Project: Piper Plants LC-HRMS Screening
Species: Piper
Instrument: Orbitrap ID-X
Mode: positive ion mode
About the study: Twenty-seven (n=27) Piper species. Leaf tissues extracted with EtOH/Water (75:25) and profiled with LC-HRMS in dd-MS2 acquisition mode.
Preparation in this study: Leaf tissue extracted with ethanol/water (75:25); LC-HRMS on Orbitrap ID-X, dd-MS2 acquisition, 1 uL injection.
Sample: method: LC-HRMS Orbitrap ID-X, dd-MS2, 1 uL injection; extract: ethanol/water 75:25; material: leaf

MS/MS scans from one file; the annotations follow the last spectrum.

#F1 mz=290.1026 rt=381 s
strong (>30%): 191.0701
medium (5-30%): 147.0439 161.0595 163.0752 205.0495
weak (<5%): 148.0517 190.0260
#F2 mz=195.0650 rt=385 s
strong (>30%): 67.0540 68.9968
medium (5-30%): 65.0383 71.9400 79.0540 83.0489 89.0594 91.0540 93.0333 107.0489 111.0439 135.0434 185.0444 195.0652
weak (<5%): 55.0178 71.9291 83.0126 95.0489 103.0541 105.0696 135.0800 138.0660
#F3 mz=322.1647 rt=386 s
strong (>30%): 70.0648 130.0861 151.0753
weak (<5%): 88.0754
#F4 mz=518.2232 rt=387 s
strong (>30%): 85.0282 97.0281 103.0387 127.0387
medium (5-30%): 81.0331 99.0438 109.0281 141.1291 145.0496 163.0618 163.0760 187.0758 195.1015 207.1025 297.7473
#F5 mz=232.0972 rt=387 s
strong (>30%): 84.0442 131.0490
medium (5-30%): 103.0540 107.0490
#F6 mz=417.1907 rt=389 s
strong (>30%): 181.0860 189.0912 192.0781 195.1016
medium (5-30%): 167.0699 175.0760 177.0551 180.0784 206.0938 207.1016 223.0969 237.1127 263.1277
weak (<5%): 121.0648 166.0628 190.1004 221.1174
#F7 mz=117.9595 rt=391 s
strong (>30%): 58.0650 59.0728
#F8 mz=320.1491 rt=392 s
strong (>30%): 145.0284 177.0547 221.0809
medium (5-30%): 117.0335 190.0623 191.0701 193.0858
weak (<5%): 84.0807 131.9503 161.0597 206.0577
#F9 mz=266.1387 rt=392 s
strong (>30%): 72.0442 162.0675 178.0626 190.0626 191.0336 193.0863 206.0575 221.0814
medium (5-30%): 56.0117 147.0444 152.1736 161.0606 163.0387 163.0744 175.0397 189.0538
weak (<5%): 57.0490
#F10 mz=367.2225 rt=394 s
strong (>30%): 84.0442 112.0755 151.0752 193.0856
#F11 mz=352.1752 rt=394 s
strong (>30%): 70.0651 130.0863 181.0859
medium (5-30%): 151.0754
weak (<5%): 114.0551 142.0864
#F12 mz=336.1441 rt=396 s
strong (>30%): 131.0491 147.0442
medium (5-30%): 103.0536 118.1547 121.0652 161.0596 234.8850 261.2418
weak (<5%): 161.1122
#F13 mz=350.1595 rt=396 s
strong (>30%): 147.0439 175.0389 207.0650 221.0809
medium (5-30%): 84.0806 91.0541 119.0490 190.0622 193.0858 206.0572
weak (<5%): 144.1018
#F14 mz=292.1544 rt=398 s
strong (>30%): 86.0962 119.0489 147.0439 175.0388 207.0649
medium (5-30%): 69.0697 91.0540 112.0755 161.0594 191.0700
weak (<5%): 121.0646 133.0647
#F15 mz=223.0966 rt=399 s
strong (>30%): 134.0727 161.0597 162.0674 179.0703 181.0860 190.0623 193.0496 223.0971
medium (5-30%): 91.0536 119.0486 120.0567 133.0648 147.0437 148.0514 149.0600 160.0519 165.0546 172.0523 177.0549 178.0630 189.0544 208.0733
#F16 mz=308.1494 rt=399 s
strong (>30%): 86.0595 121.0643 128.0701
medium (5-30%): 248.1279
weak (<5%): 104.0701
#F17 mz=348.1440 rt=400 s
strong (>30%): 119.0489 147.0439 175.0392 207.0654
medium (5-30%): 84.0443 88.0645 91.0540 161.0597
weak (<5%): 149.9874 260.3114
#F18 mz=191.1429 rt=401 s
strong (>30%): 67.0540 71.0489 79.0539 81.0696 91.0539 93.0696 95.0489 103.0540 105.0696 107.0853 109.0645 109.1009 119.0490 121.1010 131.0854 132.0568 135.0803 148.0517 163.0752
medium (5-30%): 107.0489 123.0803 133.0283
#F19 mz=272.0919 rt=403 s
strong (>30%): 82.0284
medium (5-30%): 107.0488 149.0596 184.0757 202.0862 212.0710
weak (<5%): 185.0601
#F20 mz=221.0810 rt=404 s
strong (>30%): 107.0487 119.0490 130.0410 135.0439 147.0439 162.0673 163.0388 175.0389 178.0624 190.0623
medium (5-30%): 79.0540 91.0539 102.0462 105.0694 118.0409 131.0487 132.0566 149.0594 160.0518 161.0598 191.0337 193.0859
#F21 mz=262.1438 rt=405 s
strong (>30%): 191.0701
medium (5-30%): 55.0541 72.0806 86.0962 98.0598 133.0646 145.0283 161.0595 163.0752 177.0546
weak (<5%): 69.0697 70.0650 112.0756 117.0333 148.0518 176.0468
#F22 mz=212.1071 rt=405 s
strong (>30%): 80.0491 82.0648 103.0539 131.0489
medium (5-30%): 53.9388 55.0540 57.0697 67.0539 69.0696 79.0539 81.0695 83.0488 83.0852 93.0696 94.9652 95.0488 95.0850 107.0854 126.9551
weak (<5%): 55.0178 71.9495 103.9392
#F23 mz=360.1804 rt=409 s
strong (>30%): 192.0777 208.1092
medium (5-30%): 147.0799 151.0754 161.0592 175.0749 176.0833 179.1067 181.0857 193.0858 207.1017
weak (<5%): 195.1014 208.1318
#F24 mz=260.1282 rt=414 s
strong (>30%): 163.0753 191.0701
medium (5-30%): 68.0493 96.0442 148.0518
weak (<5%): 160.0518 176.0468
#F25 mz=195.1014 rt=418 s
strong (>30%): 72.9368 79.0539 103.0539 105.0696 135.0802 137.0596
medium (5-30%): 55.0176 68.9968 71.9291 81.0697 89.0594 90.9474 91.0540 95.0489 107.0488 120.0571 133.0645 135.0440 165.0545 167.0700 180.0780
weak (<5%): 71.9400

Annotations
F1 (290.1026): The ion is C15H16NO5+.
Peak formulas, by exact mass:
205.0495: C11H9O4+ (C4H7NO lost)
191.0701: C11H11O3+ (C4H5NO2 lost)
163.0752: C10H11O2+ (C5H5NO3 lost)
161.0595: C10H9O2+ (C5H7NO3 lost)
147.0439: C9H7O2+ (C6H9NO3 lost)
F2 (195.0650): The ion is C10H11O4+.
Peak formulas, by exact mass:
195.0652: C10H11O4+ precursor
135.0434: C8H7O2+ (C2H4O2 lost)
111.0439: C6H7O2+ (C4H4O2 lost)
107.0489: C7H7O+ (C3H4O3 lost)
105.0696: C8H9+ (C2H2O4 lost)
103.0541: C8H7+ (C2H4O4 lost)
95.0489: C6H7O+ (C4H4O3 lost)
93.0333: C6H5O+ (C4H6O3 lost)
91.0540: C7H7+ (C3H4O4 lost)
83.0489: C5H7O+ (C5H4O3 lost)
83.0126: C4H3O2+ (C6H8O2 lost)
79.0540: C6H7+ (C4H4O4 lost)
68.9968: C3HO2+ (C7H10O2 lost)
67.0540: C5H7+ (C5H4O4 lost)
65.0383: C5H5+ (C5H6O4 lost)
F3 (322.1647): The ion is C17H24NO5+.
Peak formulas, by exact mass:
151.0753: C9H11O2+ (C8H13NO3 lost)
130.0861: C6H12NO2+ (C11H12O3 lost)
88.0754: C4H10NO+
70.0648: C4H8N+
F4 (518.2232): Likely formula C23H32O12 ([M+NH4]+, ion C23H36NO12+). Class: Saccharolipids.
Possible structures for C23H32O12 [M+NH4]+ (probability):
C=CCc1cc(OC)c(OC2OC(COC(=O)CC(C)(O)CC(=O)O)C(O)C(O)C2O)c(OC)c1 (in silico), p=22%
none of these, p=78%
Peak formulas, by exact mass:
195.1015: C11H15O3+
187.0758: C12H11O2+
163.0760: C10H11O2+
145.0496: C6H9O4+
127.0387: C6H7O3+
109.0281: C6H5O2+
103.0387: C4H7O3+
99.0438: C5H7O2+
97.0281: C5H5O2+
85.0282: C4H5O2+
81.0331: C5H5O+
F5 (232.0972): Ion formula probably C13H14NO3+. Another ion of the same compound would help confirm this.
Peak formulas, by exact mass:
131.0490: C9H7O+ (C4H7NO2 lost)
107.0490: C7H7O+ (C6H7NO2 lost)
103.0540: C8H7+ (C5H7NO3 lost)
84.0442: C4H6NO+ (C9H8O2 lost)
F6 (417.1907): The ion is C23H29O7+.
Peak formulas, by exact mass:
263.1277: C15H19O4+ (C8H10O3 lost)
223.0969: C12H15O4+ (C11H14O3 lost)
221.1174: C13H17O3+ (C10H12O4 lost)
207.1016: C12H15O3+
195.1016: C11H15O3+
192.0781: C11H12O3+•
189.0912: C12H13O2+
181.0860: C10H13O3+
177.0551: C10H9O3+
175.0760: C11H11O2+
167.0699: C9H11O3+
121.0648: C8H9O+
F7 (117.9595): No confident match or formula.
F8 (320.1491): The ion is C17H22NO5+.
Peak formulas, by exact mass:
221.0809: C12H13O4+ (C5H9NO lost)
193.0858: C11H13O3+ (C6H9NO2 lost)
191.0701: C11H11O3+ (C6H11NO2 lost)
190.0623: C11H10O3+•
177.0547: C10H9O3+ (C7H13NO2 lost)
145.0284: C9H5O2+ (C8H17NO3 lost)
117.0335: C8H5O+
84.0807: C5H10N+
F9 (266.1387): The ion is C14H20NO4+.
Peak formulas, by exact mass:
221.0814: C12H13O4+ (C2H7N lost)
206.0575: C11H10O4+•
193.0863: C11H13O3+ (C3H7NO lost)
190.0626: C11H10O3+•
189.0538: C11H9O3+ (C3H11NO lost)
178.0626: C10H10O3+•
163.0744: C10H11O2+ (C4H9NO2 lost)
163.0387: C9H7O3+ (C5H13NO lost)
162.0675: C10H10O2+•
147.0444: C9H7O2+ (C5H13NO2 lost)
72.0442: C3H6NO+ (C11H14O3 lost)
F10 (367.2225): C19H31N2O5+ fits the precursor and fragments; [M+H]+ of C19H30N2O5. Structure not assigned.
Peak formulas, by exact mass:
193.0856: C11H13O3+ (C8H18N2O2 lost)
151.0752: C9H11O2+
112.0755: C6H10NO+
84.0442: C4H6NO+
F11 (352.1752): The ion is C18H26NO6+.
Peak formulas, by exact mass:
181.0859: C10H13O3+ (C8H13NO3 lost)
151.0754: C9H11O2+
130.0863: C6H12NO2+
114.0551: C5H8NO2+
70.0651: C4H8N+
F12 (336.1441): The ion is C17H22NO6+.
Possible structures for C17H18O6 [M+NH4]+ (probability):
COc1ccc2ccc(=O)oc2c1C(OC(C)=O)C(=O)C(C)C, p=34%
none of these, p=66%
Peak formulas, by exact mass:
161.0596: C10H9O2+ (C7H13NO4 lost)
147.0442: C9H7O2+ (C8H15NO4 lost)
131.0491: C9H7O+
121.0652: C8H9O+
103.0536: C8H7+
F13 (350.1595): The ion is C18H24NO6+.
Peak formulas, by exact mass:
221.0809: C12H13O4+ (C6H11NO2 lost)
207.0650: C11H11O4+ (C7H13NO2 lost)
193.0858: C11H13O3+ (C7H11NO3 lost)
175.0389: C10H7O3+ (C8H17NO3 lost)
147.0439: C9H7O2+
119.0490: C8H7O+
91.0541: C7H7+
84.0806: C5H10N+
F14 (292.1544): The ion is C16H22NO4+.
Peak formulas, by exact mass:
207.0649: C11H11O4+ (C5H11N lost)
191.0700: C11H11O3+ (C5H11NO lost)
175.0388: C10H7O3+ (C6H15NO lost)
161.0594: C10H9O2+ (C6H13NO2 lost)
147.0439: C9H7O2+ (C7H15NO2 lost)
133.0647: C9H9O+ (C7H13NO3 lost)
119.0489: C8H7O+ (C8H15NO3 lost)
112.0755: C6H10NO+ (C10H12O3 lost)
91.0540: C7H7+
86.0962: C5H12N+
69.0697: C5H9+
F15 (223.0966): The ion is C12H15O4+. Class: Indanes.
Peak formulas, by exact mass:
223.0971: C12H15O4+ precursor
208.0733: C11H12O4+•
193.0496: C10H9O4+ (C2H6 lost)
190.0623: C11H10O3+•
189.0544: C11H9O3+ (CH6O lost)
181.0860: C10H13O3+ (C2H2O lost)
179.0703: C10H11O3+ (C2H4O lost)
177.0549: C10H9O3+ (C2H6O lost)
165.0546: C9H9O3+ (C3H6O lost)
162.0674: C10H10O2+•
161.0597: C10H9O2+ (C2H6O2 lost)
160.0519: C10H8O2+•
149.0600: C9H9O2+ (C3H6O2 lost)
148.0514: C9H8O2+•
147.0437: C9H7O2+ (C3H8O2 lost)
134.0727: C9H10O+•
133.0648: C9H9O+ (C3H6O3 lost)
120.0567: C8H8O+•
119.0486: C8H7O+ (C4H8O3 lost)
91.0536: C7H7+ (C5H8O4 lost)
F16 (308.1494): The ion is C16H22NO5+.
Peak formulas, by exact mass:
248.1279: C14H18NO3+ (C2H4O2 lost)
128.0701: C6H10NO2+ (C10H12O3 lost)
121.0643: C8H9O+ (C8H13NO4 lost)
86.0595: C4H8NO+
F17 (348.1440): The ion is C18H22NO6+. Class: Cinnamic acids and derivatives.
Peak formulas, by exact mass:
207.0654: C11H11O4+ (C7H11NO2 lost)
175.0392: C10H7O3+ (C8H15NO3 lost)
161.0597: C10H9O2+ (C8H13NO4 lost)
147.0439: C9H7O2+
119.0489: C8H7O+
91.0540: C7H7+
84.0443: C4H6NO+
F18 (191.1429): The ion is C13H19O+.
Possible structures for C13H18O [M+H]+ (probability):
4-(2,6,6-trimethylcyclohex-2-en-1-ylidene)but-3-en-2-one, CC(=O)C=C=C1C(C)=CCCC1(C)C, p=23%
4-(6,6-dimethyl-2-bicyclo[3.1.1]hept-2-enyl)but-3-en-2-one, CC(=O)C=CC1=CCC2CC1C2(C)C, p=15%
none of these, p=62%
Peak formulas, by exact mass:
135.0803: C9H11O+ (C4H8 lost)
131.0854: C10H11+ (C3H8O lost)
123.0803: C8H11O+ (C5H8 lost)
121.1010: C9H13+ (C4H6O lost)
119.0490: C8H7O+ (C5H12 lost)
109.1009: C8H13+ (C5H6O lost)
109.0645: C7H9O+ (C6H10 lost)
107.0853: C8H11+ (C5H8O lost)
107.0489: C7H7O+ (C6H12 lost)
105.0696: C8H9+ (C5H10O lost)
103.0540: C8H7+ (C5H12O lost)
95.0489: C6H7O+ (C7H12 lost)
93.0696: C7H9+ (C6H10O lost)
91.0539: C7H7+ (C6H12O lost)
81.0696: C6H9+ (C7H10O lost)
79.0539: C6H7+ (C7H12O lost)
71.0489: C4H7O+ (C9H12 lost)
67.0540: C5H7+ (C8H12O lost)
F19 (272.0919): The ion is C15H14NO4+.
Peak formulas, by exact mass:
212.0710: C13H10NO2+ (C2H4O2 lost)
202.0862: C12H12NO2+ (C3H2O2 lost)
185.0601: C12H9O2+ (C3H5NO2 lost)
184.0757: C12H10NO+ (C3H4O3 lost)
149.0596: C9H9O2+ (C6H5NO2 lost)
107.0488: C7H7O+ (C8H7NO3 lost)
82.0284: C4H4NO+ (C11H10O3 lost)
F20 (221.0810): [M+H-H2O]+ of 3,4,5-Trimethoxycinnamic acid (C12H14O5); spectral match. COc1cc(C=CC(=O)O)cc(OC)c1OC.
Peak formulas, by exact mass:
193.0859: C11H13O3+ (CO lost)
191.0337: C10H7O4+ (C2H6 lost)
190.0623: C11H10O3+•
178.0624: C10H10O3+•
175.0389: C10H7O3+ (C2H6O lost)
163.0388: C9H7O3+ caffeoyl acylium
162.0673: C10H10O2+•
161.0598: C10H9O2+ (C2H4O2 lost)
160.0518: C10H8O2+•
149.0594: C9H9O2+ (C3H4O2 lost)
147.0439: C9H7O2+ coumaroyl acylium
135.0439: C8H7O2+ (C4H6O2 lost)
132.0566: C9H8O+•
131.0487: C9H7O+ (C3H6O3 lost)
130.0410: C9H6O+•
119.0490: C8H7O+ (C4H6O3 lost)
118.0409: C8H6O+•
107.0487: C7H7O+ (C5H6O3 lost)
102.0462: C8H6+•
91.0539: C7H7+ benzyl/tropylium
79.0540: C6H7+ (C6H6O4 lost)
F21 (262.1438): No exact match. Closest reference: Piperlotine A, COc1ccc(C=CC(=O)N2CCCC2)cc1 ([M+H]+ 232.1332), shifted by +30.0106 (+CH2O). Formula C15H19NO3, [M+H]+. The scaffold is a hypothesis.
Peak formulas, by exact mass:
191.0701: C11H11O3+ (C4H9N lost)
163.0752: C10H11O2+ (C5H9NO lost)
161.0595: C10H9O2+ (C5H11NO lost)
133.0646: C9H9O+ (C6H11NO2 lost)
98.0598: C5H8NO+ (C10H12O2 lost)
72.0806: C4H10N+ (C11H10O3 lost)
70.0650: C4H8N+ (C11H12O3 lost)
55.0541: C4H7+
F22 (212.1071): The ion is C14H14NO+.
Peak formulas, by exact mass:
131.0489: C9H7O+ (C5H7N lost)
107.0854: C8H11+ (C6H3NO lost)
103.0539: C8H7+ (C6H7NO lost)
95.0488: C6H7O+ (C8H7N lost)
93.0696: C7H9+ (C7H5NO lost)
83.0488: C5H7O+ (C9H7N lost)
82.0648: C5H8N+ (C9H6O lost)
81.0695: C6H9+ (C8H5NO lost)
80.0491: C5H6N+ (C9H8O lost)
79.0539: C6H7+ (C8H7NO lost)
69.0696: C5H9+ (C9H5NO lost)
67.0539: C5H7+ (C9H7NO lost)
57.0697: C4H9+ (C10H5NO lost)
55.0540: C4H7+ (C10H7NO lost)
F23 (360.1804): Ion formula probably C20H26NO5+.
Peak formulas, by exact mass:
208.1092: C12H16O3+•
207.1017: C12H15O3+ (C8H11NO2 lost)
195.1014: C11H15O3+ (C9H11NO2 lost)
193.0858: C11H13O3+ (C9H13NO2 lost)
192.0777: C11H12O3+•
181.0857: C10H13O3+ (C10H13NO2 lost)
179.1067: C11H15O2+ (C9H11NO3 lost)
176.0833: C11H12O2+•
175.0749: C11H11O2+ (C9H15NO3 lost)
161.0592: C10H9O2+ (C10H17NO3 lost)
151.0754: C9H11O2+
147.0799: C10H11O+
F24 (260.1282): Likely formula C15H17NO3 ([M+H]+, ion C15H18NO3+). Class: Cinnamic acids and derivatives.
Possible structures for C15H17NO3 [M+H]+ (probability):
COc1ccc(C=CC(=O)N2CC=CC2)cc1OC (in silico), p=12%
none of these, p=88%
Peak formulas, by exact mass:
191.0701: C11H11O3+ (C4H7N lost)
163.0753: C10H11O2+ (C5H7NO lost)
96.0442: C5H6NO+ (C10H12O2 lost)
68.0493: C4H6N+ (C11H12O3 lost)
F25 (195.1014): Likely formula C11H14O3 ([M+H]+, ion C11H15O3+).
Peak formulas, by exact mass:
167.0700: C9H11O3+ (C2H4 lost)
165.0545: C9H9O3+ (C2H6 lost)
137.0596: C8H9O2+ (C3H6O lost)
135.0802: C9H11O+ (C2H4O2 lost)
135.0440: C8H7O2+ (C3H8O lost)
133.0645: C9H9O+ (C2H6O2 lost)
107.0488: C7H7O+ (C4H8O2 lost)
105.0696: C8H9+ (C3H6O3 lost)
103.0539: C8H7+ (C3H8O3 lost)
95.0489: C6H7O+ (C5H8O2 lost)
91.0540: C7H7+ (C4H8O3 lost)
81.0697: C6H9+ (C5H6O3 lost)
79.0539: C6H7+ (C5H8O3 lost)
68.9968: C3HO2+ (C8H14O lost)
55.0176: C3H3O+ (C8H12O2 lost)
